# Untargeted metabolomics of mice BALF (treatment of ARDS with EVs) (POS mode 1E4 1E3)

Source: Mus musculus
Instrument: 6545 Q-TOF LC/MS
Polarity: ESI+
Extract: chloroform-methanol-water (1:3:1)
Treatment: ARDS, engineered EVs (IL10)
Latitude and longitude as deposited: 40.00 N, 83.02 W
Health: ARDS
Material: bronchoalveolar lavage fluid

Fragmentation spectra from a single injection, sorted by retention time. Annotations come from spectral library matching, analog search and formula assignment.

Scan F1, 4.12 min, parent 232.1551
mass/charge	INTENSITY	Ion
60.081	12	C3H10N+
85.028	100	C4H5O2+
102.054	4
140.917	7
173.080	12	C8H13O4+ (loss of C3H9N)
178.892	5
214.181	3
232.153	19	precursor
Best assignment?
Fragments are those of a acylcarnitine. Mass fits CAR 4:0, C11H21NO4, as [M+H]+.

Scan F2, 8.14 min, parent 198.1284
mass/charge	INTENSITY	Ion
62.952	4
69.070	11	C5H9+
84.959	17
91.055	100	C7H7+
124.089	5
124.941	6
125.090	5
138.910	11
138.968	7
148.948	4
151.909	4
162.934	6
165.942	9
166.959	6
198.128	7	precursor
Which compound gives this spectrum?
Ion formula C14H16N+; adduct and structure open.

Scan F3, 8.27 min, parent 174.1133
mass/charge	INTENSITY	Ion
56.964	5
58.968	7
69.016	13
72.081	8	C4H10N+
86.097	100	C5H12N+ (loss of C3H4O3)
87.098	11
88.004	4
96.933	10
97.945	3
97.973	6
98.976	10
125.907	8
125.965	5
126.949	7
128.004	5
128.986	8
128.996	7
129.072	8
130.038	5
130.948	13
132.102	29	C6H14NO2+ (loss of C2H2O)
146.912	10
Identity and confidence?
Ion C8H16NO3+, likely [M+H]+ of C8H15NO3; structure open.
Candidates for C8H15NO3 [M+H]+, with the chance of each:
N-acetyl-l-leucine, CC(=O)NC(CC(C)C)C(=O)O: 0.26
N-Acetyl-allo-isoleucine, CCC(C)C(NC(C)=O)C(=O)O: 0.13
N-acetyl-d-norleucine, CCCCC(NC(C)=O)C(=O)O: 0.04
other: 0.57

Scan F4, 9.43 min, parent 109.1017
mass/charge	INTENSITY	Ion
55.054	22	C4H7+ (loss of C4H6)
67.054	100	C5H7+ (loss of C3H6)
69.067	6
76.925	8
76.997	7
79.014	17
79.055	9	C6H7+ (loss of C2H6)
80.059	6
81.070	31	C6H9+ (loss of C2H4)
84.959	9
109.101	44	precursor
Annotation?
Ion formula C8H13+; adduct and structure open.

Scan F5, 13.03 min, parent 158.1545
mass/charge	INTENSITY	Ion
57.070	59	C4H9+
74.058	5
102.091	100	C5H12NO+ (loss of C4H8)
134.942	4
158.155	87	precursor
Annotation?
Ion C9H20NO+, likely [M+H]+ of C9H19NO; structure open.

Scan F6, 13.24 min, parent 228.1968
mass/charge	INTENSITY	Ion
55.055	48	C4H7+
57.071	36
67.056	29
69.069	15
71.049	17	C4H7O+
73.066	18
81.070	88	C6H9+
83.086	89	C6H11+
93.069	11	C7H9+
95.086	91	C7H11+
97.102	12	C7H13+
109.102	100	C8H13+
119.086	11	C9H11+
123.118	25	C9H15+
127.075	9	C7H11O2+
133.102	15	C10H13+ (loss of C3H13NO2)
137.097	15
149.134	15
151.152	10
175.149	70	C13H19+ (loss of 2 H2O + NH3)
182.031	10
187.980	14
What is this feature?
Ion formula C13H26NO2+; adduct and structure open. Likely class: Fatty Acyls.

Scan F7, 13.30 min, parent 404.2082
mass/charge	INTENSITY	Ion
69.034	11	C4H5O+
83.050	4
105.070	100	C8H9+
111.044	5	C6H7O2+
119.047	3
121.065	64	C8H9O+
129.054	10	C6H9O3+
147.066	10	C6H11O4+
Which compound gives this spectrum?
Ion C22H30NO6+, likely [M+NH4]+ of C22H26O6; structure open.
Candidates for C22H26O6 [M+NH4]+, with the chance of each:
Cc1ccc(C2OC3COC(c4ccc(C)cc4)OC3C(C(O)CO)O2)cc1: 0.31
Cc1ccc(C2OCC(C(O)C(O)C3COC(c4ccc(C)cc4)O3)O2)cc1: 0.09
Cc1ccccc1C1OC2COC(c3ccccc3C)OC2C(C(O)CO)O1: 0.04
Cc1ccc(C2OCC(C3OC(c4ccc(C)cc4)OC3C(O)CO)O2)cc1: 0.03
other: 0.53

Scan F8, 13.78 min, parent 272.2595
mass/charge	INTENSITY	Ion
71.085	4
86.060	8	C4H8NO+
100.076	10	C5H10NO+
254.248	100	C16H32NO+ (loss of H2O)
272.260	25	precursor
What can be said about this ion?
Ion C16H34NO2+, likely [M+H]+ of C16H33NO2; structure open.
Candidates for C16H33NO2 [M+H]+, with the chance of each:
CCCCCCCCCCCCN1CCOC(O)C1 (in silico): 0.11
other: 0.89

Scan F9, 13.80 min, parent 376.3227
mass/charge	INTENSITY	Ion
102.090	8
111.982	4
119.083	5
124.077	4	C7H10NO+
135.117	3	C10H15+
220.936	4
256.264	43	C16H34NO+
257.266	4
276.923	3
282.261	23
283.263	4
288.068	3
297.241	7
300.291	6	C18H38NO2+ (loss of C6H4)
308.859	3
316.866	3
332.292	3
338.974	5
340.273	3
344.295	14	C23H38NO+ (loss of CH4O)
358.308	6
376.323	100	precursor
What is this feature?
Ion formula C24H42NO2+; adduct and structure open.

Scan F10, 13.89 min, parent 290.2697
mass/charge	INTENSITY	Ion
56.049	5	C3H6N+
57.070	4	C4H9+
58.065	5	C3H8N+
71.085	1
74.060	6	C3H8NO+
84.959	2
88.076	4	C4H10NO+
118.086	3	C5H12NO2+
122.082	12	C4H12NO3+
242.249	40	C15H32NO+ (loss of CH4O2)
272.258	3	C16H34NO2+ (loss of H2O)
290.270	100	precursor
What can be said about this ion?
Ion formula C16H36NO3+; adduct and structure open. Likely class: Organonitrogen compounds.

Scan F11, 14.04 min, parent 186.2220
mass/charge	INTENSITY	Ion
57.070	100	C4H9+
71.085	44	C5H11+
81.949	4
85.100	17
153.907	3
156.993	3
186.222	22	precursor
Identity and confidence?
Ion formula C12H28N+; adduct and structure open. May be an in-source fragment.

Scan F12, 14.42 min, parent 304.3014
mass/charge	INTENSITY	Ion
58.065	6	C3H8N+
91.055	27	C7H7+
123.080	1
204.902	1
212.238	24	C14H30N+ (loss of C7H8)
226.046	1
241.073	2
304.301	100	precursor
Identity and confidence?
[M]+ of C21H38N: Benzododecinium, CCCCCCCCCCCC[N+](C)(C)Cc1ccccc1, or an isomer much like it. Likely class: Benzene and substituted derivatives.
Candidates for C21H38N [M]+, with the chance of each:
Benzododecinium, CCCCCCCCCCCC[N+](C)(C)Cc1ccccc1: 0.95
other: 0.05

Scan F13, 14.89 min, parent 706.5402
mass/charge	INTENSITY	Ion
133.085	2
184.074	3	C5H15NO4P+
331.166	2
385.889	4
405.922	3
476.055	3
496.539	4
556.110	3
627.632	4
646.799	3
652.109	4
681.511	3
684.087	2
697.922	3
702.206	2
704.555	2
706.539	100	precursor
Identity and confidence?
[M+H]+ of PC 30:0, C38H76NO8P (rule-based lipid annotation). Sum composition; the individual chains are not resolved.

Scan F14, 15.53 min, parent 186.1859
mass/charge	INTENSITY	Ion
57.070	100	C4H9+
71.085	31	C5H11+
85.100	20
114.990	10
138.979	3
186.185	93	precursor
What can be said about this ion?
Ion formula C11H24NO+; adduct and structure open.

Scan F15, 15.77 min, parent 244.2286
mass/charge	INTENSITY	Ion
62.060	100	C2H8NO+
71.086	77	C5H11+
83.051	7
84.956	10
85.102	27	C6H13+
116.065	13
149.195	5
150.863	5
157.941	8
166.056	13
180.955	11
183.010	12
183.174	25
194.882	14
197.033	15
200.954	5
208.171	9
227.197	14
What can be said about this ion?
[M+H]+ of NAE 12:0, C14H29NO2 (rule-based lipid annotation).

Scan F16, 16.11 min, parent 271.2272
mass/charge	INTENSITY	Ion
55.054	23	C4H7+
57.033	24	C3H5O+
69.071	52	C5H9+
81.070	46	C6H9+
83.085	53	C6H11+
95.087	100	C7H11+
96.988	37
97.102	75	C7H13+
99.078	44
109.101	80	C8H13+
111.118	26	C8H15+
113.095	23
117.075	22
121.100	41
147.114	40
151.154	34
165.125	26
183.140	22
205.188	22
207.069	36
225.228	25
253.219	21
Annotation?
Ion formula C16H31O3+; adduct and structure open.

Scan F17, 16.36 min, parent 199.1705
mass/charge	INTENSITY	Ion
55.054	40	C4H7+
69.071	100	C5H9+
71.047	17
84.962	8
97.102	9	C7H13+
111.117	73	C8H15+ (loss of C4H8O2)
123.044	9
148.951	7
154.975	10
166.957	6
168.048	5
175.046	7
What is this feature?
Ion formula C12H23O2+; adduct and structure open.
Candidates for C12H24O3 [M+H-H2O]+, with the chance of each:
CC(C)C(=O)OCC(C)(C)C(O)C(C)C: 0.16
other: 0.84

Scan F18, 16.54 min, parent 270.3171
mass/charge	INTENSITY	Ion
57.070	57	C4H9+
69.070	2
71.085	24	C5H11+
85.102	36	C6H13+
99.114	8
121.063	2
270.317	100	precursor
What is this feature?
Ion formula C18H40N+; adduct and structure open.

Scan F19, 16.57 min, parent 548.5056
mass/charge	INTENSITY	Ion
60.041	4
71.085	9	C5H11+
86.104	8
90.060	5
94.065	4
107.049	100	C7H7O+
141.164	7	C10H21+
149.059	100	C9H9O2+
163.112	13	C11H15O+
164.112	5
167.070	81	C9H11O3+
195.121	6
205.122	14	C13H17O2+
268.030	7
270.318	6
419.356	30
475.421	4
Annotation?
[M+NH4]+ of C35H62O3: Irganox 1076, CCCCCCCCCCCCCCCCCCOC(=O)CCc1cc(C(C)(C)C)c(O)c(C(C)(C)C)c1, or an isomer much like it.
Candidates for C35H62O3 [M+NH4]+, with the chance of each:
Irganox 1076, CCCCCCCCCCCCCCCCCCOC(=O)CCc1cc(C(C)(C)C)c(O)c(C(C)(C)C)c1: 0.36
octadecyl 3-(2,3-ditert-butyl-4-hydroxyphenyl)propanoate, CCCCCCCCCCCCCCCCCCOC(=O)CCc1ccc(O)c(C(C)(C)C)c1C(C)(C)C: 0.05
other: 0.59

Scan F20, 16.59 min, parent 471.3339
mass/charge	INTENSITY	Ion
57.071	19	C4H9+
61.085	8
71.085	7
81.066	13
87.041	8
89.060	100
90.020	7
93.071	13	C7H9+
98.097	11
121.066	37	C8H9O+
133.084	53
147.077	9
165.091	38	C10H13O2+
177.123	7
231.170	7
233.189	38
271.154	7	C14H23O5+
277.215	15
359.206	15	C18H31O7+
425.453	10
425.482	8
426.455	45
Best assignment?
Ion formula C26H47O7+; adduct and structure open. This ion alone may not settle the call.

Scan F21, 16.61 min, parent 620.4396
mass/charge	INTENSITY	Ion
57.071	23	C4H9+
73.064	11
89.059	82	C4H9O2+
117.093	9
131.069	16
133.087	100	C6H13O3+
165.091	26	C10H13O2+
177.113	11	C8H17O4+
211.130	11
221.137	7
233.190	36	C16H25O+
237.155	8
259.207	8	C18H27O+
275.235	7
277.216	84	C18H29O2+
278.218	15
280.221	8
299.182	11
321.242	17	C20H33O3+
491.287	9	C24H43O10+
603.412	38	C32H59O10+ (loss of NH3)
620.433	27	precursor
Best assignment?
Ion C32H62NO10+, likely [M+NH4]+ of C32H58O10; structure open. Likely class: Phenol ethers.
Candidates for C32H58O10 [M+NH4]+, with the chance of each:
CCCCCCCCc1ccc(OCCOCCOCCOCCOCCOCCOCCOCCOCCO)cc1: 0.43
CC(C)CCCCCc1ccc(OCCOCCOCCOCCOCCOCCOCCOCCOCCO)cc1: 0.11
other: 0.46

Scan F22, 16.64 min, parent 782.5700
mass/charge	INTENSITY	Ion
80.948	4
86.097	8	C5H12N+
146.982	30	C2H5NaO4P+
184.074	100
186.075	4
205.195	4
526.325	4
577.520	6
598.496	7
599.503	29
600.502	5
723.494	43	C39H73NaO8P+ (loss of C3H9N)
724.495	6
782.569	72	precursor
Best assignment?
[M+Na]+ of C42H82NO8P. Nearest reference: PC 34:1; the fit is partial. (phosphatidylcholine)

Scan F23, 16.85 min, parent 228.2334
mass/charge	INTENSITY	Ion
57.070	15	C4H9+
60.045	64	C2H6NO+
85.101	2
95.087	6
164.982	2
228.233	100	precursor
Best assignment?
Ion C14H30NO+, likely [M+H]+ of C14H29NO; structure open.
Candidates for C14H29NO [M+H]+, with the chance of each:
N-dodecylacetamide, CCCCCCCCCCCCNC(C)=O: 0.48
other: 0.52

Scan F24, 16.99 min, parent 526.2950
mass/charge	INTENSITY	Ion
67.055	14	C5H7+
68.058	5
79.054	5	C6H7+
81.070	6	C6H9+
91.056	6
93.070	13	C7H9+
94.075	4
102.128	6	C6H16N+
105.071	5	C8H9+
119.095	5
121.102	4	C9H13+
131.085	6	C10H11+
133.086	8
143.085	4
164.011	4	C4H7NO4P+
171.122	4
183.211	5	C13H27+
199.115	4
204.179	4
385.274	100	C25H37O3+
386.276	12
465.210	4
Which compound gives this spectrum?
lysophosphatidylethanolamine; LPE 22:6; C27H44NO7P; [M+H]+. Double-bond position and branching are not determined.

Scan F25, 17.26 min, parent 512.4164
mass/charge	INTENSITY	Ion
71.084	5
89.060	81	C4H9O2+
90.062	5
114.061	5
131.068	4
133.086	100	C6H13O3+
177.111	11
195.120	4
203.109	5
272.155	5
279.216	4
283.176	11	C12H27O7+
309.953	4
327.203	39	C14H31O8+
Identity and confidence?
Ion C26H58NO8+, likely [M+NH4]+ of C26H54O8; structure open. Likely class: Organooxygen compounds.
Candidates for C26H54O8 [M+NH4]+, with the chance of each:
Dodecylheptaglycol, CCCCCCCCCCCCOCCOCCOCCOCCOCCOCCOCCO: 0.30
CCCCCCCCCCC(C)OCCOCCOCCOCCOCCOCCOCCO (in silico): 0.05
other: 0.65

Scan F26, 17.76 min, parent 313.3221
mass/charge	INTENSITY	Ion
57.069	36	C4H9+
91.055	4
100.076	19	C5H10NO+
130.159	100	C8H20N+
156.139	17	C9H18NO+
267.165	16
313.320	24	precursor
Identity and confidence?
Ion C19H41N2O+, likely [M+H]+ of C19H40N2O; structure open. Likely class: Organic carbonic acids and derivatives.
Candidates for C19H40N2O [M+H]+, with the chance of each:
1,1-dibutyl-3-decylurea, CCCCCCCCCCNC(=O)N(CCCC)CCCC: 0.28
other: 0.72

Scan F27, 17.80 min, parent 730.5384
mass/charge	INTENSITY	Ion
98.985	1	H4O4P+
184.073	11	C9H12O4+•
184.110	1	C6H19NO3P+
265.168	1
397.416	1
414.268	1
589.565	1
654.119	1
676.431	1
698.974	1
724.672	1
730.538	100	precursor
What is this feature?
Lipid: PC 32:2 (C40H76NO8P, [M+H]+). Sum composition; the individual chains are not resolved.
